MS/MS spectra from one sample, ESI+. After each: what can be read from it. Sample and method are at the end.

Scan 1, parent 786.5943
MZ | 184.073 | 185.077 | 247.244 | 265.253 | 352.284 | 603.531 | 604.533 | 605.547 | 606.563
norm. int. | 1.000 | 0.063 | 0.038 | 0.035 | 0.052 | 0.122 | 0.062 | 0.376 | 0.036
annotation | - | - | - | - | C21H38NO3+ | C39H71O4+ | - | C39H73O4+ | -
Interpretation: Fragments are those of a phosphatidylcholine. Mass fits PC 36:2, C44H84NO8P, as [M+H]+. It comes off at 360 s.

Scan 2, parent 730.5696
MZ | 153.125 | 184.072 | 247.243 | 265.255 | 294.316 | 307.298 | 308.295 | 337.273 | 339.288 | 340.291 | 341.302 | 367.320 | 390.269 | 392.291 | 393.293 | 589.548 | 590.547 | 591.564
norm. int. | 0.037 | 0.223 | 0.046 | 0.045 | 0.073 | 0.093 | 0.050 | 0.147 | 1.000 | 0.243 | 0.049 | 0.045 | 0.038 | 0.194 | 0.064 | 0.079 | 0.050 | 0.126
annotation | - | - | C18H31+ | - | C20H40N+ | C21H39O+ | C20H38NO+ | C21H37O3+ | C21H39O3+ | - | C21H41O3+ | C23H43O3+ | - | - | - | - | C38H72NO3+ | -
Interpretation: Ion formula C41H81NO7P+; adduct and structure open. Confidence 0.99. It comes off at 887 s.

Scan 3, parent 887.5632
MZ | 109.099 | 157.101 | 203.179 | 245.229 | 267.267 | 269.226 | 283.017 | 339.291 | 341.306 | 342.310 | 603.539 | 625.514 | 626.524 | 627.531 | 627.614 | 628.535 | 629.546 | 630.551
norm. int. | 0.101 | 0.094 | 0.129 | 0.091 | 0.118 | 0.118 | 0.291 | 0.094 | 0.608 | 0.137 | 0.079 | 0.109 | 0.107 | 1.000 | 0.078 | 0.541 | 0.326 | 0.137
annotation | - | C12H13+ | C15H23+ | - | C18H35O+ | C20H29+ | - | C21H39O3+ | C21H41O3+ | - | - | - | - | C41H71O4+ | - | - | C41H73O4+ | -
Interpretation: Ion C47H84O13P+, likely [M+H]+ of C47H83O13P; structure open. Confidence 0.93. It comes off at 136 s.

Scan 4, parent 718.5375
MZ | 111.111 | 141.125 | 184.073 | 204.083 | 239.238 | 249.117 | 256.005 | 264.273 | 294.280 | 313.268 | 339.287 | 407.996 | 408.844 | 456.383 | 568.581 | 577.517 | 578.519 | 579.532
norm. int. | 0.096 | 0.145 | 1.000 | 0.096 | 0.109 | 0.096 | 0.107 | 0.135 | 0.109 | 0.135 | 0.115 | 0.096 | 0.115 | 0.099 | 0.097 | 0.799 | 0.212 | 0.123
annotation | - | - | - | - | C16H31O+ | - | - | - | C19H36NO+ | - | C21H39O3+ | - | - | - | - | C37H69O4+ | - | C37H71O4+
Interpretation: Ion formula C39H77NO8P+; adduct and structure open. Class: Glycerophospholipids. Confidence 0.98. It comes off at 455 s.

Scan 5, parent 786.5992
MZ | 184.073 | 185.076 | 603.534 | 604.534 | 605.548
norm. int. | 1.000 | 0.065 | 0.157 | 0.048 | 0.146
annotation | - | - | C39H71O4+ | - | C39H73O4+
Interpretation: Fragments are those of a phosphatidylcholine. Mass fits PC 36:2, C44H84NO8P, as [M+H]+. It comes off at 467 s.

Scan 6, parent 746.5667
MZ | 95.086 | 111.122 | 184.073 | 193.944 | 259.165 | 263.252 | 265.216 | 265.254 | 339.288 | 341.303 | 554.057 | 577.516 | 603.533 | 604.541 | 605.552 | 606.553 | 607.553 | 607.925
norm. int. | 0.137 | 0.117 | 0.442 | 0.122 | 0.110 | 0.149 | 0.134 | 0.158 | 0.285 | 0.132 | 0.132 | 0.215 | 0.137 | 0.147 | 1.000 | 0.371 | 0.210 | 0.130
annotation | C7H11+ | - | - | - | - | - | C17H29O2+ | - | C21H39O3+ | C21H41O3+ | - | C37H69O4+ | C39H71O4+ | C35H75NO4P+ | C39H73O4+ | - | - | -
Interpretation: Ion formula C41H81NO8P+; adduct and structure open. Class: Glycerophospholipids. Confidence 0.99. It comes off at 1088 s.

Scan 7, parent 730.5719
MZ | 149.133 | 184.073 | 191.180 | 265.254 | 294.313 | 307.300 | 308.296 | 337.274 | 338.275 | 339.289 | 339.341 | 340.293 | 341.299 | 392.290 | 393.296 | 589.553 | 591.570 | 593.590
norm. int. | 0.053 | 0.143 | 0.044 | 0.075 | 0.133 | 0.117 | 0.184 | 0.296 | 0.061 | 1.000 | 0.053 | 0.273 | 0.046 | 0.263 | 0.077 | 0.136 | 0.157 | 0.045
annotation | C11H17+ | - | C14H23+ | C18H33O+ | C20H40N+ | C21H39O+ | C20H38NO+ | C21H37O3+ | - | C21H39O3+ | - | - | - | C20H43NO4P+ | - | C39H73O3+ | C39H75O3+ | C39H77O3+
Interpretation: Ion formula C41H81NO7P+; adduct and structure open. Confidence 0.99. It comes off at 1135 s.

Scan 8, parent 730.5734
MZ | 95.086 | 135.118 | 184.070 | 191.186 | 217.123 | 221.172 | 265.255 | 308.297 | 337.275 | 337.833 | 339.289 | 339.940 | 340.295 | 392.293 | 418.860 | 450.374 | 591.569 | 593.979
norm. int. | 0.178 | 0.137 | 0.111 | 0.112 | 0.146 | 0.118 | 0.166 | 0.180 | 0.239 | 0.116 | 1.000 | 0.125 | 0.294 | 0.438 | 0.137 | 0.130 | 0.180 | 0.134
annotation | C7H11+ | - | - | - | C14H17O2+ | - | - | - | - | - | C21H39O3+ | - | - | - | - | - | C39H75O3+ | -
Interpretation: Ion formula C41H81NO7P+; adduct and structure open. Confidence 0.99. It comes off at 1093 s.

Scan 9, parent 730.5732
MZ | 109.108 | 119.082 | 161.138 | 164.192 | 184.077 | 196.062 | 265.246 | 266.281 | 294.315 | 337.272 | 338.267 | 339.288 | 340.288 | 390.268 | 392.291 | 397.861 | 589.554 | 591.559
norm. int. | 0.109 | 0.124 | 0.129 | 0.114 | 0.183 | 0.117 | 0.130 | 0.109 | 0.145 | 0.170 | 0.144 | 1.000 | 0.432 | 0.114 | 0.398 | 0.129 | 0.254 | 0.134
annotation | - | - | - | - | - | - | - | C18H36N+ | C20H40N+ | C21H37O3+ | C20H36NO3+ | C21H39O3+ | - | - | - | - | C39H73O3+ | -
Interpretation: Ion formula C41H81NO7P+; adduct and structure open. Class: Glycerophospholipids. Confidence 0.97. It comes off at 705 s.

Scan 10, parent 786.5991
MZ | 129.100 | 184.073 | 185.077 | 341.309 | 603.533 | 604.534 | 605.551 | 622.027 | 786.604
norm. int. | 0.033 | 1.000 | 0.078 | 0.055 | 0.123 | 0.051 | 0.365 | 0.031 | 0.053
annotation | - | - | - | - | C39H71O4+ | - | C39H73O4+ | - | precursor
Interpretation: Fragments are those of a phosphatidylcholine. Mass fits PC 36:2, C44H84NO8P, as [M+H]+. Sum composition; the individual chains are not resolved. It comes off at 358 s.

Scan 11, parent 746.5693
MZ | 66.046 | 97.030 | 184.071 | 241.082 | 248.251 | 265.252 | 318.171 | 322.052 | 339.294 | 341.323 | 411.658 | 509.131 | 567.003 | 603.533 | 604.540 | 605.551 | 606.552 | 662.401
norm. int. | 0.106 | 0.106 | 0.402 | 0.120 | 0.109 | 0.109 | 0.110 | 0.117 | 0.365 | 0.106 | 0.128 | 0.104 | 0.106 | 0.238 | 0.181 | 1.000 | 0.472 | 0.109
annotation | - | - | - | C8H18O6P+ | - | C18H33O+ | C18H24NO4+ | - | - | - | - | - | - | C39H71O4+ | C35H75NO4P+ | C39H73O4+ | - | -
Interpretation: Ion formula C41H81NO8P+; adduct and structure open. Confidence 0.99. It comes off at 716 s.

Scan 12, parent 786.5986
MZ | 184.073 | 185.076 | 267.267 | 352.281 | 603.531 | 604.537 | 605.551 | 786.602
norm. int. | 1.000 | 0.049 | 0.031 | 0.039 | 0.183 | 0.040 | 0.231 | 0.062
annotation | - | - | - | - | C39H71O4+ | - | C39H73O4+ | precursor
Interpretation: Lipid: PC 36:2 (C44H84NO8P, [M+H]+). It comes off at 127 s.

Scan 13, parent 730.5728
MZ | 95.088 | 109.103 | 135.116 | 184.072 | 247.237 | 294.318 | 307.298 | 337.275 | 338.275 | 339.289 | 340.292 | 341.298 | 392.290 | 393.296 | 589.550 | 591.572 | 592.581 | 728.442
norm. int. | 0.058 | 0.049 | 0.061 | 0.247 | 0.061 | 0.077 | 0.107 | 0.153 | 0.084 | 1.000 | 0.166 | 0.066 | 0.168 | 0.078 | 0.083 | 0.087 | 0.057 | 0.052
annotation | - | - | C10H15+ | - | - | - | C21H39O+ | C21H37O3+ | - | C21H39O3+ | - | - | C20H43NO4P+ | - | C39H73O3+ | C39H75O3+ | - | -
Interpretation: Ion formula C41H81NO7P+; adduct and structure open. Class: Glycerophospholipids. Confidence 0.99. It comes off at 1113 s.

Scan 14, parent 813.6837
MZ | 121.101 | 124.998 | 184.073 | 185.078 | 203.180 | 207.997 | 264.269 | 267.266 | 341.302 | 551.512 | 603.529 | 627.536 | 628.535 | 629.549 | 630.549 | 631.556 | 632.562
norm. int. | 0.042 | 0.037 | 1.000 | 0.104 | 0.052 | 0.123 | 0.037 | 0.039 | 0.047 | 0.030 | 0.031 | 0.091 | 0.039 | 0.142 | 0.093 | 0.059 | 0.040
annotation | C9H13+ | - | - | - | C15H23+ | - | - | - | C21H41O3+ | - | - | - | - | - | - | - | -
Interpretation: Lipid: SM 42:2;O2 (C47H93N2O6P, [M+H]+). Only the total of carbons and double bonds is known. It comes off at 849 s.

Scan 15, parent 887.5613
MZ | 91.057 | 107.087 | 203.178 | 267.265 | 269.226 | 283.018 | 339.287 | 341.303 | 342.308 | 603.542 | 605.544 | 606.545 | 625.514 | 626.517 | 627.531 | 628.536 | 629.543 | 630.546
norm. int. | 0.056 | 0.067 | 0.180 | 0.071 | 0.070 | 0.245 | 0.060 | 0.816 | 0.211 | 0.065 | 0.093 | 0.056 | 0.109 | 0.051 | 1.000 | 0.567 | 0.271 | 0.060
annotation | - | - | C15H23+ | C18H35O+ | C20H29+ | C8H12O9P+ | C21H39O3+ | C21H41O3+ | - | C36H76O4P+ | - | - | - | - | C41H71O4+ | - | - | -
Interpretation: Ion C47H84O13P+, likely [M+H]+ of C47H83O13P; structure open. Confidence 0.95. It comes off at 862 s.

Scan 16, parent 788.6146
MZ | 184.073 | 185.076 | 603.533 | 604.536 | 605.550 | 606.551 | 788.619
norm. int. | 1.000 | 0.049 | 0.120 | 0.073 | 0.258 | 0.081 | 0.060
annotation | - | - | C39H71O4+ | C35H75NO4P+ | C39H73O4+ | - | precursor
Interpretation: [M+H]+ of PC 36:1, C44H86NO8P (rule-based lipid annotation). It comes off at 614 s.

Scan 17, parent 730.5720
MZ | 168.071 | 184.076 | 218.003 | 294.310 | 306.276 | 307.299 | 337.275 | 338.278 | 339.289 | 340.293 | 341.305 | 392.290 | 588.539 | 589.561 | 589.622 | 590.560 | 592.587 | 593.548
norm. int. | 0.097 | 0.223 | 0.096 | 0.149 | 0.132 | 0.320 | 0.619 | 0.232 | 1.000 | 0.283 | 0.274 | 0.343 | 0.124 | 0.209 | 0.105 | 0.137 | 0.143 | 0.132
annotation | - | - | - | - | C20H36NO+ | C21H39O+ | C21H37O3+ | - | C21H39O3+ | - | C21H41O3+ | C20H43NO4P+ | - | - | - | C35H77NO3P+ | - | C38H73O4+
Interpretation: Ion formula C41H81NO7P+; adduct and structure open. Confidence 0.97. It comes off at 617 s.

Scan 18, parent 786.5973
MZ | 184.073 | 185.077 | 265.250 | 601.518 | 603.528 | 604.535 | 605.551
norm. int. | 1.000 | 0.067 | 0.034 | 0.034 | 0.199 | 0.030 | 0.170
annotation | - | - | - | - | - | - | C39H73O4+
Interpretation: Fragments are those of a phosphatidylcholine. Mass fits PC 36:2, C44H84NO8P, as [M+H]+. It comes off at 471 s.

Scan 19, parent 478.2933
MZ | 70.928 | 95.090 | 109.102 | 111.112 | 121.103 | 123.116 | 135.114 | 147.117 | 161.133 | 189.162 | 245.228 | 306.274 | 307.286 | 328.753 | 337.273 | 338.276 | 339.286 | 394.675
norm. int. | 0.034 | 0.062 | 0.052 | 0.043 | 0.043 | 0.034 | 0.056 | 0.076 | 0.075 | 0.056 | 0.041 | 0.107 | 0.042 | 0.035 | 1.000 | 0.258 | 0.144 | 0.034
annotation | - | - | C8H13+ | - | - | - | - | C11H15+ | C12H17+ | C14H21+ | C18H29+ | - | - | - | C21H37O3+ | - | C21H39O3+ | -
Interpretation: Level 3: LPE 18:2 | C23H44NO7P | [M+H]+. Double-bond position and branching are not determined. It comes off at 131 s.

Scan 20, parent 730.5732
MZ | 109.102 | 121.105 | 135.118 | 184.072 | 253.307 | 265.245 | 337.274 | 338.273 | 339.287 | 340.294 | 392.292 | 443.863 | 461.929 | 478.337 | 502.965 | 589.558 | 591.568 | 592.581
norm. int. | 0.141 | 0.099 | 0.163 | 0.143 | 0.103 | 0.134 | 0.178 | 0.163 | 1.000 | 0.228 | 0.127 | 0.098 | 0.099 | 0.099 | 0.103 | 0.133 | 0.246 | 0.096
annotation | C8H13+ | - | - | - | - | - | C21H37O3+ | - | C21H39O3+ | - | - | - | - | - | - | C39H73O3+ | C39H75O3+ | -
Interpretation: Ion formula C41H81NO7P+; adduct and structure open. Class: Glycerophospholipids. Confidence 0.98. It comes off at 1178 s.

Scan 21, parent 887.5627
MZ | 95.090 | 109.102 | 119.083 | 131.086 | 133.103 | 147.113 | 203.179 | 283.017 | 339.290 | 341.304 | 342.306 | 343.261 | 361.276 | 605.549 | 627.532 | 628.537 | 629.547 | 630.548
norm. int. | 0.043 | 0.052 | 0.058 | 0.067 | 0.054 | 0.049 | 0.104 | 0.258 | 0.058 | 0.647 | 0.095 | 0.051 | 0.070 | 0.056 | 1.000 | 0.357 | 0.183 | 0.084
annotation | - | C8H13+ | - | C10H11+ | - | - | C15H23+ | - | C21H39O3+ | C21H41O3+ | - | C23H35O2+ | - | C39H73O4+ | C41H71O4+ | - | C41H73O4+ | -
Interpretation: Ion C47H84O13P+, likely [M+H]+ of C47H83O13P; structure open. Class: Glycerophospholipids. Confidence 0.95. It comes off at 863 s.

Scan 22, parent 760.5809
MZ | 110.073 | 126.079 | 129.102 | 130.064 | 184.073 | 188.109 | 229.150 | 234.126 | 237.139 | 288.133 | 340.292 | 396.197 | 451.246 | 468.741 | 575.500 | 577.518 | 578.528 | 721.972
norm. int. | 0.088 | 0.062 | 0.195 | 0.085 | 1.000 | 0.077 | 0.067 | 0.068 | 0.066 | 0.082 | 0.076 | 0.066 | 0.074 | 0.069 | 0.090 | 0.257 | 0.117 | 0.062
annotation | - | - | - | C9H8N+ | - | - | - | - | - | - | - | - | C21H40O8P+ | - | C37H67O4+ | C37H69O4+ | - | -
Interpretation: Fragments are those of a phosphatidylcholine. Mass fits PC 34:1, C42H82NO8P, as [M+H]+. It comes off at 106 s.

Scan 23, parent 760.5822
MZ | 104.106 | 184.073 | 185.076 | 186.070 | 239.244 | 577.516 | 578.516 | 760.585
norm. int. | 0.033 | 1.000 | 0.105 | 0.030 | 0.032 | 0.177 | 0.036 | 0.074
annotation | - | - | - | - | - | C37H69O4+ | - | precursor
Interpretation: Lipid: PC 34:1 (C42H82NO8P, [M+H]+). Only the total of carbons and double bonds is known. It comes off at 124 s.

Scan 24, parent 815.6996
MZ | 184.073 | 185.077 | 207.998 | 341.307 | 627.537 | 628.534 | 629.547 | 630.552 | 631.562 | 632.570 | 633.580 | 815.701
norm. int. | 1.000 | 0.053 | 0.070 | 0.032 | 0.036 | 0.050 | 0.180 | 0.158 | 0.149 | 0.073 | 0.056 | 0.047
annotation | - | - | - | - | - | - | - | - | - | C37H79NO4P+ | - | precursor
Interpretation: [M+H]+ of SM 42:1;O2, C47H95N2O6P (rule-based lipid annotation). It comes off at 1179 s.

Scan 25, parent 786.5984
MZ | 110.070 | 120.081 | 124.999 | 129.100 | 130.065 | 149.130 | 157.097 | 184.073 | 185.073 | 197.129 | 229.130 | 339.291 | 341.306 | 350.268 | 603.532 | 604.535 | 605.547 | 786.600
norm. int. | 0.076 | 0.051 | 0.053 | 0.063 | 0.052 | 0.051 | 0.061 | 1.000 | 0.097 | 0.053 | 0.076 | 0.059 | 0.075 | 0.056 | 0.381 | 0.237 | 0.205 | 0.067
annotation | - | C8H10N+ | C2H6O4P+ | - | C9H8N+ | - | - | - | - | C8H22O3P+ | - | - | C21H41O3+ | C21H36NO3+ | C39H71O4+ | - | C39H73O4+ | precursor
Interpretation: Lipid: PC 36:2 (C44H84NO8P, [M+H]+). It comes off at 106 s.

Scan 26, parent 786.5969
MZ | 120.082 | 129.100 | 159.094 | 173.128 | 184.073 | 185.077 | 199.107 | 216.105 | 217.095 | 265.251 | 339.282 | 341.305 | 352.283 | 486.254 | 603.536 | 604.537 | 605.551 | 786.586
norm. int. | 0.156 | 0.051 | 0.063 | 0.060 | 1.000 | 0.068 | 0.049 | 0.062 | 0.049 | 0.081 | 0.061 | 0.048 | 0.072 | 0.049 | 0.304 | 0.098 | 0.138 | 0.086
annotation | C8H10N+ | - | - | - | - | - | C7H20O4P+ | - | - | C18H33O+ | - | C21H41O3+ | C21H38NO3+ | - | C39H71O4+ | - | C39H73O4+ | -
Interpretation: Lipid: PC 36:2 (C44H84NO8P, [M+H]+). It comes off at 105 s.

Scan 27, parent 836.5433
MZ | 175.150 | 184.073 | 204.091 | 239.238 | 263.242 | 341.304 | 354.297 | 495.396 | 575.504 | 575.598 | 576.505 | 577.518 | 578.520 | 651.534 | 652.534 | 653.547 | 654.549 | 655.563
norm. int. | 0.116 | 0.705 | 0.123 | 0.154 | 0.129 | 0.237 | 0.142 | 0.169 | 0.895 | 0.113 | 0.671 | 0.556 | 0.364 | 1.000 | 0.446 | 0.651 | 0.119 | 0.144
annotation | - | - | - | C16H31O+ | - | C21H41O3+ | C21H40NO3+ | C30H56O3P+ | C37H67O4+ | - | C33H71NO4P+ | C37H69O4+ | - | - | - | C43H73O4+ | - | C43H75O4+
Interpretation: Level 3: PS 40:6 | C46H78NO10P | [M+H]+. It comes off at 459 s.

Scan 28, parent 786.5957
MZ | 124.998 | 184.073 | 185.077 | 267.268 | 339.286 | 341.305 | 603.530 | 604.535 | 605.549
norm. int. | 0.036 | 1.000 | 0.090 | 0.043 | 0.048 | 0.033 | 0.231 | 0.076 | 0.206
annotation | - | - | - | C18H35O+ | C21H39O3+ | - | C39H71O4+ | - | C39H73O4+
Interpretation: [M+H]+ of PC 36:2, C44H84NO8P (rule-based lipid annotation). It comes off at 610 s.

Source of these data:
MS platform: maXis
Method: aqueous extract, maXis
Run type: blank
Title: Human dataset
